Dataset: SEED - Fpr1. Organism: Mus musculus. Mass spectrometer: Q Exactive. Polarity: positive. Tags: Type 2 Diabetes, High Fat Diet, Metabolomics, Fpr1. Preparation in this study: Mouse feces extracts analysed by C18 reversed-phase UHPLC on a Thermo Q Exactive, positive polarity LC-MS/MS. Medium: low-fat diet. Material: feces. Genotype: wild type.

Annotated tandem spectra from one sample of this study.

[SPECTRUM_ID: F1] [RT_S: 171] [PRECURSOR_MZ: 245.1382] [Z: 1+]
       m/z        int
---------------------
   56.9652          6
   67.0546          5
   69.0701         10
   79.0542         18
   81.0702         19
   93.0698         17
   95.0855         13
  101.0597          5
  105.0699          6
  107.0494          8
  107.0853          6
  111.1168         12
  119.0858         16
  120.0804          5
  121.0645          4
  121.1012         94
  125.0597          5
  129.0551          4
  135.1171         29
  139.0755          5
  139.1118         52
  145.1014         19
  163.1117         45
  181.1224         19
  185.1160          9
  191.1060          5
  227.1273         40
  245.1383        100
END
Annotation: C12H21O5+; most likely C12H20O5 as [M+H]+. No structure assigned.
Possible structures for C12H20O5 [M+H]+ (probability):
- Pandangolide 1a, CC1CCCCCC(O)C(=O)C(O)CC(=O)O1 0.09
- 6-[5-(carboxymethyl)oxolan-2-yl]hexanoic acid, O=C(O)CCCCCC1CCC(CC(=O)O)O1 0.05
- O=C(O)CCCCCCCC1OC(=O)CC1O 0.03
- not listed 0.83
Peak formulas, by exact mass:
- m/z 245.1383 C12H21O5+ precursor
- m/z 227.1273 C12H19O4+ (H2O lost)
- m/z 191.1060 C12H15O2+ (3 H2O lost)
- m/z 181.1224 C11H17O2+ (CH2O2 + H2O lost)
- m/z 163.1117 C11H15O+ (CH6O4 lost)
- m/z 145.1014 C11H13+
- m/z 139.1118 C9H15O+
- m/z 139.0755 C8H11O2+
- m/z 135.1171 C10H15+
- m/z 129.0551 C6H9O3+
- m/z 125.0597 C7H9O2+
- m/z 121.1012 C9H13+
- m/z 121.0645 C8H9O+
- m/z 119.0858 C9H11+
- m/z 111.1168 C8H15+
- m/z 107.0853 C8H11+
- m/z 107.0494 C7H7O+
- m/z 105.0699 C8H9+
- m/z 101.0597 C5H9O2+
- m/z 95.0855 C7H11+
- m/z 93.0698 C7H9+
- m/z 81.0702 C6H9+
- m/z 79.0542 C6H7+
- m/z 69.0701 C5H9+
- m/z 67.0546 C5H7+

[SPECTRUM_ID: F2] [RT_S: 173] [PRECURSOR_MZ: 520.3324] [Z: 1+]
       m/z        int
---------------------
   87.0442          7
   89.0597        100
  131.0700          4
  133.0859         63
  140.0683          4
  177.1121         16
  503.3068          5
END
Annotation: Putatively undecaethylene glycol (C22H46O12, [M+NH4]+): C(COCCOCCOCCOCCOCCO)OCCOCCOCCOCCOCCO. Compound class: Organic oxygen compounds / Organooxygen compounds.
Peak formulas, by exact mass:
- m/z 503.3068 C22H47O12+ (NH3 lost)
- m/z 177.1121 C8H17O4+ (piece *CCOCCOCCOCCO)
- m/z 133.0859 C6H13O3+ (piece *CCOCCOCCO)
- m/z 131.0700 C6H11O3+
- m/z 89.0597 C4H9O2+ (piece *CCOCCO)
- m/z 87.0442 C4H7O2+

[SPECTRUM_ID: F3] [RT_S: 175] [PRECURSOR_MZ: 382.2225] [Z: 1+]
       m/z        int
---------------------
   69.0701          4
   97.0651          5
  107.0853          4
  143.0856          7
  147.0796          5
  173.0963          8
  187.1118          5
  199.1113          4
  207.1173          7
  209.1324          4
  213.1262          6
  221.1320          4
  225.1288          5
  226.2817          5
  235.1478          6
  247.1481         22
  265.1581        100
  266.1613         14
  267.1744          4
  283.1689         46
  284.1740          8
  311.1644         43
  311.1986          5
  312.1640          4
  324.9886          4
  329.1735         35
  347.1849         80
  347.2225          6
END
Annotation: C20H32NO6+; most likely C20H28O6 as [M+NH4]+. No structure assigned.
Peak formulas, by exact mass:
- m/z 347.1849 C20H27O5+ (H2O + NH3 lost)
- m/z 311.1644 C20H23O3+ (H9NO3 lost)
- m/z 283.1689 C19H23O2+ (CH9NO4 lost)
- m/z 267.1744 C19H23O+
- m/z 265.1581 C19H21O+
- m/z 247.1481 C19H19+
- m/z 235.1478 C18H19+
- m/z 221.1320 C17H17+
- m/z 207.1173 C16H15+
- m/z 199.1113 C14H15O+
- m/z 187.1118 C13H15O+
- m/z 173.0963 C12H13O+
- m/z 147.0796 C10H11O+
- m/z 143.0856 C11H11+
- m/z 107.0853 C8H11+
- m/z 97.0651 C6H9O+

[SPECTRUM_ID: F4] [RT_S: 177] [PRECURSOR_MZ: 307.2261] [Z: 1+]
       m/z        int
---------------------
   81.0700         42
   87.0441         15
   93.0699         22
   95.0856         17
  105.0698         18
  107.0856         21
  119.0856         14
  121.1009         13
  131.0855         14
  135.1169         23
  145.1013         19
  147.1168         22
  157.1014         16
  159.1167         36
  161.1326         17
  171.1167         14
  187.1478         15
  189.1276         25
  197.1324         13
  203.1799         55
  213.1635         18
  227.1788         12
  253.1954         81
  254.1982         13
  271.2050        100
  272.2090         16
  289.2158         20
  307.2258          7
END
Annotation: C19H31O3+; most likely C19H30O3 as [M+H]+. No structure assigned.
Possible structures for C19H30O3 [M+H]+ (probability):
- CC12CC(O)C3C(CCC4CC(O)CCC43C)C1CCC2=O 0.12
- Androstenetriol, CC12CCC(O)CC1=CCC1C2CCC2(C)C(O)C(O)CC12 0.12
- 3beta,7alpha-dihydroxy-5alpha-androstan-17-one, CC12CCC3C(C(O)CC4CC(O)CCC43C)C1CCC2=O 0.07
- CC12CCC(O)CC1=CCC1C2CCC2(C)C(O)CC(O)C12 0.05
- CC12CCC3C(CC(O)C4CC(O)CCC43C)C1CCC2=O 0.04
- not listed 0.60
Peak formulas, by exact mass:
- m/z 307.2258 C19H31O3+ precursor
- m/z 289.2158 C19H29O2+ (H2O lost)
- m/z 271.2050 C19H27O+ (2 H2O lost)
- m/z 253.1954 C19H25+ (3 H2O lost)
- m/z 227.1788 C17H23+ (C2H8O3 lost)
- m/z 213.1635 C16H21+ (C3H10O3 lost)
- m/z 203.1799 C15H23+
- m/z 189.1276 C13H17O+
- m/z 187.1478 C14H19+
- m/z 161.1326 C12H17+
- m/z 159.1167 C12H15+
- m/z 157.1014 C12H13+
- m/z 147.1168 C11H15+
- m/z 145.1013 C11H13+
- m/z 135.1169 C10H15+
- m/z 131.0855 C10H11+
- m/z 121.1009 C9H13+
- m/z 119.0856 C9H11+
- m/z 107.0856 C8H11+
- m/z 105.0698 C8H9+
- m/z 95.0856 C7H11+
- m/z 93.0699 C7H9+
- m/z 87.0441 C4H7O2+
- m/z 81.0700 C6H9+

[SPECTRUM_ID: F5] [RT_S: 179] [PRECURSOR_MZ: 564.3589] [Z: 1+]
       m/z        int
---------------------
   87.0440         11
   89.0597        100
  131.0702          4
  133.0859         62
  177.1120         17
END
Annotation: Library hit: dodecaethylene glycol; C24H50O13; [M+NH4]+; C(COCCOCCOCCO)OCCOCCOCCOCCOCCOCCOCCOCCO.
Peak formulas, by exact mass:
- m/z 177.1120 C8H17O4+ (piece *CCOCCOCCOCCO)
- m/z 133.0859 C6H13O3+ (piece *CCOCCOCCO)
- m/z 131.0702 C6H11O3+
- m/z 89.0597 C4H9O2+ (piece *CCOCCO)
- m/z 87.0440 C4H7O2+

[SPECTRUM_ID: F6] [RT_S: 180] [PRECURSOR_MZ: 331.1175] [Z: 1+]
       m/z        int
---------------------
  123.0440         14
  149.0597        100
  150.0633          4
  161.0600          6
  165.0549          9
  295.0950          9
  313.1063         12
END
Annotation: C18H19O6+; most likely C18H18O6 as [M+H]+. No structure assigned.
Possible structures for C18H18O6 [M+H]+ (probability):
- 3,4-bis[(3,4-dihydroxyphenyl)methyl]oxolan-2-one, O=C1OCC(Cc2ccc(O)c(O)c2)C1Cc1ccc(O)c(O)c1 0.13
- O=C1OCC(Cc2cc(O)cc(O)c2)C1Cc1cc(O)cc(O)c1 (in silico) 0.06
- not listed 0.81
Peak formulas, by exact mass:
- m/z 313.1063 C18H17O5+ (H2O lost)
- m/z 165.0549 C9H9O3+
- m/z 161.0600 C10H9O2+
- m/z 149.0597 C9H9O2+
- m/z 123.0440 C7H7O2+

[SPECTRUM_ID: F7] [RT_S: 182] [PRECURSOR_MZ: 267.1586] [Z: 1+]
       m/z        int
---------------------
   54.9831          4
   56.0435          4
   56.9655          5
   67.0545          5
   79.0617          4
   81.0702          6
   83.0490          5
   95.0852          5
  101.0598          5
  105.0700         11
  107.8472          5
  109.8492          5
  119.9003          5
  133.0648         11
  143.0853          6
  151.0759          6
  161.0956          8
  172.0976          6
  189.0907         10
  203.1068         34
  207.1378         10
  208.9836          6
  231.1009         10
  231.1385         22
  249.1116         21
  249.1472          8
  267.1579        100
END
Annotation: Ion formula C15H23O4+; adduct and structure open.
Peak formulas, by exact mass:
- m/z 267.1579 C15H23O4+ precursor
- m/z 231.1385 C15H19O2+ (2 H2O lost)
- m/z 207.1378 C13H19O2+ (C2H4O2 lost)
- m/z 203.1068 C13H15O2+ (C2H8O2 lost)
- m/z 189.0907 C12H13O2+ (C3H10O2 lost)
- m/z 161.0956 C11H13O+
- m/z 151.0759 C9H11O2+
- m/z 143.0853 C11H11+
- m/z 133.0648 C9H9O+
- m/z 105.0700 C8H9+
- m/z 101.0598 C5H9O2+
- m/z 95.0852 C7H11+
- m/z 83.0490 C5H7O+
- m/z 81.0702 C6H9+
- m/z 67.0545 C5H7+

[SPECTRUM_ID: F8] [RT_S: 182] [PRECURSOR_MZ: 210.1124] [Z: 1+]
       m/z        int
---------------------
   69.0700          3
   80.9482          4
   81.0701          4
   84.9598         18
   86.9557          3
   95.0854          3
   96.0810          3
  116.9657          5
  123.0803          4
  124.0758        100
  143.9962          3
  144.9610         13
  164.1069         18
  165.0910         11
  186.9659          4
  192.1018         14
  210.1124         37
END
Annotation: Ion formula C11H16NO3+; adduct and structure open.
Peak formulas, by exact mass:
- m/z 210.1124 C11H16NO3+ precursor
- m/z 192.1018 C11H14NO2+ (H2O lost)
- m/z 165.0910 C10H13O2+ (CH3NO lost)
- m/z 164.1069 C10H14NO+ (CH2O2 lost)
- m/z 124.0758 C7H10NO+ (C4H6O2 lost)
- m/z 123.0803 C8H11O+ (C3H5NO2 lost)

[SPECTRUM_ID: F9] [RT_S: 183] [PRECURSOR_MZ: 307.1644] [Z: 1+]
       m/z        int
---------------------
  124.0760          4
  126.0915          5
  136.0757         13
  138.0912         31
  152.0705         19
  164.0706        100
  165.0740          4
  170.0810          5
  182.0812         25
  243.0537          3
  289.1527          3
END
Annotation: Ion formula C16H23N2O4+; adduct and structure open.
Peak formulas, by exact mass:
- m/z 182.0812 C9H12NO3+
- m/z 170.0810 C8H12NO3+
- m/z 164.0706 C9H10NO2+
- m/z 152.0705 C8H10NO2+
- m/z 138.0912 C8H12NO+
- m/z 136.0757 C8H10NO+
- m/z 126.0915 C7H12NO+
- m/z 124.0760 C7H10NO+

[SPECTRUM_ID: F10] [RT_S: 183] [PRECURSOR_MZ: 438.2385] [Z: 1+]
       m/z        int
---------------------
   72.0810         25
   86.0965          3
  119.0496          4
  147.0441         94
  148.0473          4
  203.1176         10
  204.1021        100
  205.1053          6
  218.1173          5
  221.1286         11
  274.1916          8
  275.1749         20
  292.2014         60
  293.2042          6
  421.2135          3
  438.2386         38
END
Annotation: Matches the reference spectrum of Dicoumaroyl Spermidine. Formula C25H31N3O4, ion [M+H]+, structure C(=O)(C=Cc1ccc(O)cc1)NCCCNCCCCNC(=O)C=Cc1ccc(O)cc1. (Benzenoids / Benzene and substituted derivatives).
Peak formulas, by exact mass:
- m/z 438.2386 C25H32N3O4+ precursor
- m/z 421.2135 C25H29N2O4+ (NH3 lost)
- m/z 292.2014 C16H26N3O2+
- m/z 275.1749 C16H23N2O2+
- m/z 274.1916 C16H24N3O+
- m/z 221.1286 C12H17N2O2+ (piece *NCCCNC(=O)C=Cc1ccc(O)cc1)
- m/z 204.1021 C12H14NO2+ (piece *CCCNC(=O)C=Cc1ccc(O)cc1)
- m/z 203.1176 C12H15N2O+
- m/z 147.0441 C9H7O2+ coumaroyl acylium
- m/z 119.0496 C8H7O+ (piece *C=Cc1ccc(O)cc1)
- m/z 72.0810 C4H10N+

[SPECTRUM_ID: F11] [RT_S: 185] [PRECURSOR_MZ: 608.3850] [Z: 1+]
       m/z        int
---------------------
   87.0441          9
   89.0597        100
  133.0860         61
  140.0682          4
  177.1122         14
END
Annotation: Best structure, with high confidence: HO-PEG13-OH, OCCOCCOCCOCCOCCOCCOCCOCCOCCOCCOCCOCCOCCO (C26H54O14, [M+NH4]+).
Possible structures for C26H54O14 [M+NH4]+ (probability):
- HO-PEG13-OH, OCCOCCOCCOCCOCCOCCOCCOCCOCCOCCOCCOCCOCCO 0.96
- not listed 0.04
Peak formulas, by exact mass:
- m/z 177.1122 C8H17O4+ (piece *CCOCCOCCOCCO)
- m/z 133.0860 C6H13O3+ (piece *CCOCCOCCO)
- m/z 89.0597 C4H9O2+ (piece *CCOCCO)
- m/z 87.0441 C4H7O2+

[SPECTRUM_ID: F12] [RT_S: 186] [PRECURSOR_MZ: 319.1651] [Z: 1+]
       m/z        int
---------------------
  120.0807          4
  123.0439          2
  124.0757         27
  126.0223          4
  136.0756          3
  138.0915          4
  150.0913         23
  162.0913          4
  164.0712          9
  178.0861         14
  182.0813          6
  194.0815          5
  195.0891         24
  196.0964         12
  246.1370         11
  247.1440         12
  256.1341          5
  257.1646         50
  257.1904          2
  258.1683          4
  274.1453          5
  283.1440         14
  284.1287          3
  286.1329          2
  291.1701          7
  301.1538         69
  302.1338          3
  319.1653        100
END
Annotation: C17H23N2O4+; most likely C17H22N2O4 as [M+H]+. No structure assigned.
Peak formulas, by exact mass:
- m/z 319.1653 C17H23N2O4+ precursor
- m/z 301.1538 C17H21N2O3+ (H2O lost)
- m/z 291.1701 C16H23N2O3+ (CO lost)
- m/z 283.1440 C17H19N2O2+ (2 H2O lost)
- m/z 257.1646 C16H21N2O+ (CH2O3 lost)
- m/z 256.1341 C16H18NO2+ (CH5NO2 lost)
- m/z 247.1440 C14H19N2O2+ (C3H4O2 lost)
- m/z 246.1370 C14H18N2O2+•
- m/z 196.0964 C10H14NO3+
- m/z 195.0891 C10H13NO3+•
- m/z 194.0815 C10H12NO3+
- m/z 182.0813 C9H12NO3+
- m/z 178.0861 C10H12NO2+
- m/z 164.0712 C9H10NO2+
- m/z 162.0913 C10H12NO+
- m/z 150.0913 C9H12NO+
- m/z 138.0915 C8H12NO+
- m/z 124.0757 C7H10NO+
- m/z 120.0807 C8H10N+
